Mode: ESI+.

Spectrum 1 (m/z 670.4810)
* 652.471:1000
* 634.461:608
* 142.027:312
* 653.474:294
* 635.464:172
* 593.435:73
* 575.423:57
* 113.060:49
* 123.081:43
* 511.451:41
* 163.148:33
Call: C37H69NO7P+ fits the precursor and fragments; [M+H]+ of C37H68NO7P. Structure not assigned. RT 426 s.
Peaks: 652.471 = C37H67NO6P+ (loss of H2O); 634.461 = C37H65NO5P+ (loss of 2 H2O); 593.435 = C35H62O5P+ (loss of C2H7NO2); 575.423 = C35H60O4P+ (loss of C2H9NO3); 511.451 = C35H59O2+; 142.027 = C2H9NO4P+; 123.081 = C8H11O+; 113.060 = C6H9O2+

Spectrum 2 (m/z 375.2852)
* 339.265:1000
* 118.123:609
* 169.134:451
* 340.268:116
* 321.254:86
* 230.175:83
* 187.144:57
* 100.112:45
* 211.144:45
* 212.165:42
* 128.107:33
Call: Ion C19H39N2O5+, likely [M+H]+ of C19H38N2O5; structure open. Class: Carboxylic acids and derivatives. Confidence 0.97. RT 330 s.
Peaks: 339.265 = C19H35N2O3+ (loss of 2 H2O); 321.254 = C19H33N2O2+ (loss of 3 H2O); 230.175 = C12H24NO3+; 212.165 = C12H22NO2+; 187.144 = C9H19N2O2+; 169.134 = C9H17N2O+; 118.123 = C6H16NO+; 100.112 = C6H14N+
Ranked candidates for C19H38N2O5 [M+H]+: 44% CCCCCCCC(O)CC(=O)NC(CO)C(=O)NC(CO)CC(C)C; 56% not listed

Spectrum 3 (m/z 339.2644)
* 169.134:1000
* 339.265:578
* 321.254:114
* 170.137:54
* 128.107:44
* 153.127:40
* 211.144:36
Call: Ion formula C19H35N2O3+; adduct and structure open. Confidence 1.00. RT 325 s.
Peaks: 339.265 = precursor; 321.254 = C19H33N2O2+ (loss of H2O); 169.134 = C9H17N2O+; 128.107 = C7H14NO+

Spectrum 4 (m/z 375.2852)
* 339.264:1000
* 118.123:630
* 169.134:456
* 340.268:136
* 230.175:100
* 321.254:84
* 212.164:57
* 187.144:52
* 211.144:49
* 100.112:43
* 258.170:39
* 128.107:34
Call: Ion C19H39N2O5+, likely [M+H]+ of C19H38N2O5; structure open. Class: Carboxylic acids and derivatives. Confidence 0.97. RT 320 s.
Peaks: 339.264 = C19H35N2O3+ (loss of 2 H2O); 321.254 = C19H33N2O2+ (loss of 3 H2O); 230.175 = C12H24NO3+; 212.164 = C12H22NO2+; 187.144 = C9H19N2O2+; 169.134 = C9H17N2O+; 118.123 = C6H16NO+; 100.112 = C6H14N+
Ranked candidates for C19H38N2O5 [M+H]+: 44% CCCCCCCC(O)CC(=O)NC(CO)C(=O)NC(CO)CC(C)C; 56% not listed

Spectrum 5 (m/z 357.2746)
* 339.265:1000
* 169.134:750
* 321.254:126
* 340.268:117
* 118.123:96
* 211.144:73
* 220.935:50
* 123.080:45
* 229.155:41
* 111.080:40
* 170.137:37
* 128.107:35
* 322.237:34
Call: Ion C19H37N2O4+, likely [M+H]+ of C19H36N2O4; structure open. Class: Carboxylic acids and derivatives. Confidence 0.87. RT 326 s.
Peaks: 339.265 = C19H35N2O3+ (loss of H2O); 321.254 = C19H33N2O2+ (loss of 2 H2O); 229.155 = C11H21N2O3+; 211.144 = C11H19N2O2+; 169.134 = C9H17N2O+; 123.080 = C8H11O+; 118.123 = C6H16NO+

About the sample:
Organism: Variovorax sp. PDC80
MS platform: Q Exactive
Run details: method: C18 reverse phase, positive mode, Q Exactive; extract: methanol-water (1:1); strain: Variovorax sp. PDC80; medium: R2A; material: culture supernatant
Study: Populus trees 153 microbial isolates
Keywords: Populus tree, Plant-microbiome
